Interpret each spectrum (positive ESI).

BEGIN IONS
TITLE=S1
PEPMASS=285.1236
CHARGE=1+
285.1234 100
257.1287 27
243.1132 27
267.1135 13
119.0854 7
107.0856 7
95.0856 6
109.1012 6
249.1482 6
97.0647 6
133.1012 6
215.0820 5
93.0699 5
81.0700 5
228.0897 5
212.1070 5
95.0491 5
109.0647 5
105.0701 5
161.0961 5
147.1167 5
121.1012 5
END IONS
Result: The ion is C16H17N2O3+. Estimated probability 0.99. Retention 356 s.
Assigned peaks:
- 81.0700 C6H9+
- 93.0699 C7H9+
- 95.0491 C6H7O+
- 95.0856 C7H11+
- 97.0647 C6H9O+
- 105.0701 C8H9+
- 107.0856 C8H11+
- 109.0647 C7H9O+
- 109.1012 C8H13+
- 119.0854 C9H11+
- 161.0961 C11H13O+
- 212.1070 C14H14NO+ (loss of C2H3NO2)
- 215.0820 C12H11N2O2+ (loss of C4H6O)
- 228.0897 C13H12N2O2+•
- 243.1132 C14H15N2O2+ (loss of C2H2O)
- 257.1287 C15H17N2O2+ (loss of CO)
- 267.1135 C16H15N2O2+ (loss of H2O)
- 285.1234 C16H17N2O3+ (precursor)

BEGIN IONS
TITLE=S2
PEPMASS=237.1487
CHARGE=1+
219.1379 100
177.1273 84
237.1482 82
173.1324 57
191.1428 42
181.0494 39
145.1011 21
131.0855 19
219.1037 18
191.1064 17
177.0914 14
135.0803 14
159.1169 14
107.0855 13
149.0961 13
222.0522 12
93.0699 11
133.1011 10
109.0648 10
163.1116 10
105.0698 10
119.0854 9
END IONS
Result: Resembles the [M+H]+ spectrum of parthenolide (C=C1C(=O)OC2C1CCC(C)=CCCC1(C)OC21, m/z 249.1485); the precursor differs by -C. So [M+H]+ of C14H20O3. The scaffold is a hypothesis. Retention 357 s.
Assigned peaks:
- 93.0699 C7H9+
- 105.0698 C8H9+
- 107.0855 C8H11+
- 109.0648 C7H9O+
- 119.0854 C9H11+
- 131.0855 C10H11+
- 135.0803 C9H11O+
- 145.1011 C11H13+ (loss of C3H8O3)
- 149.0961 C10H13O+ (loss of C4H8O2)
- 159.1169 C12H15+ (loss of C2H6O3)
- 163.1116 C11H15O+ (loss of C3H6O2)
- 173.1324 C13H17+ (loss of CH2O2 + H2O)
- 177.0914 C11H13O2+ (loss of C3H8O)
- 177.1273 C12H17O+ (loss of C2H4O2)
- 191.1064 C12H15O2+ (loss of C2H6O)
- 191.1428 C13H19O+ (loss of CH2O2)
- 219.1379 C14H19O2+ (loss of H2O)
- 237.1482 C14H21O3+ (precursor)

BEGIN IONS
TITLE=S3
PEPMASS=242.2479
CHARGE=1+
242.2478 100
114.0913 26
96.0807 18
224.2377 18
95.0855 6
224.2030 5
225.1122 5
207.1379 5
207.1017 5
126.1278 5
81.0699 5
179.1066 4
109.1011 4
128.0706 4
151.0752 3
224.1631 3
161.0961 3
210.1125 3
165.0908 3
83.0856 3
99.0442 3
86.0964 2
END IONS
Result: The ion is C15H32NO+. Estimated probability 0.99. Retention 352 s.
Assigned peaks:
- 81.0699 C6H9+
- 83.0856 C6H11+
- 86.0964 C5H12N+
- 95.0855 C7H11+
- 96.0807 C6H10N+
- 109.1011 C8H13+
- 114.0913 C6H12NO+
- 126.1278 C8H16N+
- 224.2377 C15H30N+ (loss of H2O)
- 242.2478 C15H32NO+ (precursor)

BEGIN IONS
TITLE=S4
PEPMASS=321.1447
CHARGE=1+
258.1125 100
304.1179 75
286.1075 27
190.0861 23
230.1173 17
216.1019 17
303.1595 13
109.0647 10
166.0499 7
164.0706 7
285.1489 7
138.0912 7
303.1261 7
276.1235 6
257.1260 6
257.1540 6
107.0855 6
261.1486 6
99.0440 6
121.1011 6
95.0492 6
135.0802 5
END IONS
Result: The ion is C16H21N2O5+. Estimated probability 1.00. Retention 357 s.
Assigned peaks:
- 95.0492 C6H7O+
- 99.0440 C5H7O2+
- 107.0855 C8H11+
- 109.0647 C7H9O+
- 135.0802 C9H11O+
- 138.0912 C8H12NO+
- 164.0706 C9H10NO2+
- 166.0499 C8H8NO3+
- 190.0861 C11H12NO2+
- 216.1019 C13H14NO2+
- 230.1173 C14H16NO2+ (loss of C2H5NO3)
- 258.1125 C15H16NO3+ (loss of CH5NO2)
- 276.1235 C15H18NO4+ (loss of CH3NO)
- 286.1075 C16H16NO4+ (loss of H2O + NH3)
- 304.1179 C16H18NO5+ (loss of NH3)

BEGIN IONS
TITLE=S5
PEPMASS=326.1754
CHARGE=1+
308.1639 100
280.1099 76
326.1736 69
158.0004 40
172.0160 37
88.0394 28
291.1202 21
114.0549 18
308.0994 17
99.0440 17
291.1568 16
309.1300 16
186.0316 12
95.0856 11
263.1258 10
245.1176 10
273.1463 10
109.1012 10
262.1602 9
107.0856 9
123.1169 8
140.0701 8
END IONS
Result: Ion C20H24NO3+, likely [M+H]+ of C20H23NO3; structure open. Estimated probability 0.94. Retention 353 s.
Candidates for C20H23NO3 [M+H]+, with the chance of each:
- 0.17 O=C(O)CN1CCC(C(O)(c2ccccc2)c2ccccc2)CC1 (in silico)
- 0.83 something else
Assigned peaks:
- 88.0394 C3H6NO2+
- 95.0856 C7H11+
- 99.0440 C5H7O2+
- 107.0856 C8H11+
- 109.1012 C8H13+
- 114.0549 C5H8NO2+
- 123.1169 C9H15+
- 140.0701 C7H10NO2+
- 186.0316 C11H6O3+•
- 245.1176 C15H17O3+ (loss of C5H7N)
- 280.1099 C18H16O3+•
- 308.1639 C20H22NO2+ (loss of H2O)
- 326.1736 C20H24NO3+ (precursor)

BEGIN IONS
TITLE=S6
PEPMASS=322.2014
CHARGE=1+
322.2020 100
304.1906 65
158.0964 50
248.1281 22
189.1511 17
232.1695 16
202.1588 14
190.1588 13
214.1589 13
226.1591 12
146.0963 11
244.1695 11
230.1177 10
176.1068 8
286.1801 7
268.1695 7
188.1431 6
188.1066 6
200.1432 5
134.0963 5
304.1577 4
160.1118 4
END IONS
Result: The ion is C18H28NO4+. Estimated probability 0.98. Retention 355 s.
Assigned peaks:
- 134.0963 C9H12N+
- 146.0963 C10H12N+
- 158.0964 C11H12N+
- 160.1118 C11H14N+
- 176.1068 C11H14NO+
- 188.1066 C12H14NO+
- 188.1431 C13H18N+
- 189.1511 C13H19N+•
- 190.1588 C13H20N+
- 200.1432 C14H18N+
- 202.1588 C14H20N+
- 214.1589 C15H20N+
- 226.1591 C16H20N+ (loss of C2H8O4)
- 232.1695 C15H22NO+ (loss of C3H6O3)
- 244.1695 C16H22NO+ (loss of C2H6O3)
- 248.1281 C14H18NO3+ (loss of C4H10O)
- 268.1695 C18H22NO+ (loss of 3 H2O)
- 286.1801 C18H24NO2+ (loss of 2 H2O)
- 304.1906 C18H26NO3+ (loss of H2O)
- 322.2020 C18H28NO4+ (precursor)

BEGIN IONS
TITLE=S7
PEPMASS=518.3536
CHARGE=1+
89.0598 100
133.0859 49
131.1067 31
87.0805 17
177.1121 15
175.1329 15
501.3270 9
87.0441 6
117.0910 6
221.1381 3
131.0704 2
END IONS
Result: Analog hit: dodecaethylene glycol | OCCOCCOCCOCCOCCOCCOCCOCCOCCOCCOCCOCCO | [M+NH4]+ | delta -46.0055 | -CH2O2. Formula C23H48O11, [M+NH4]+. Treat the relationship as a lead only. Retention 354 s.
Assigned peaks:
- 87.0441 C4H7O2+
- 87.0805 C5H11O+
- 89.0598 C4H9O2+
- 117.0910 C6H13O2+
- 131.0704 C6H11O3+
- 131.1067 C7H15O2+
- 175.1329 C9H19O3+
- 177.1121 C8H17O4+
- 221.1381 C10H21O5+
- 501.3270 C23H49O11+ (loss of NH3)

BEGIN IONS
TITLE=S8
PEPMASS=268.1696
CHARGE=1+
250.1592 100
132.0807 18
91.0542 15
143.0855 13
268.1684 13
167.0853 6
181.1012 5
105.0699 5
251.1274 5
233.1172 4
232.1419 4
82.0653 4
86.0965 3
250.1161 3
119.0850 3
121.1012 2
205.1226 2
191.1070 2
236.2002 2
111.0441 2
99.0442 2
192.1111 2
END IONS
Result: Best structure, with high confidence: Azacyclonol, OC(c1ccccc1)(c1ccccc1)C1CCNCC1 (C18H21NO, [M+H]+). Class: Benzene and substituted derivatives. Estimated probability 0.97. Retention 352 s.
Candidates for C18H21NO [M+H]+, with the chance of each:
- 0.97 Azacyclonol, OC(c1ccccc1)(c1ccccc1)C1CCNCC1
- 0.03 something else
Assigned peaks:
- 82.0653 C5H8N+
- 91.0542 C7H7+
- 105.0699 C8H9+
- 132.0807 C9H10N+
- 143.0855 C11H11+
- 167.0853 C13H11+
- 181.1012 C14H13+ (loss of C4H9NO)
- 250.1592 C18H20N+ (loss of H2O)
- 268.1684 C18H22NO+ (precursor)

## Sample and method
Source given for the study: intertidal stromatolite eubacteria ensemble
Mass spectrometer: Q Exactive
Study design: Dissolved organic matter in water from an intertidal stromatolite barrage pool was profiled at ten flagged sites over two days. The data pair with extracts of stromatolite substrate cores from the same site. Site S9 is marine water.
Site: S10
Material: pool water (dissolved organic matter)
Extract: methanol (100%)
Method: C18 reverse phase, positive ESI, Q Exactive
Setting: stromatolite barrage pool
Data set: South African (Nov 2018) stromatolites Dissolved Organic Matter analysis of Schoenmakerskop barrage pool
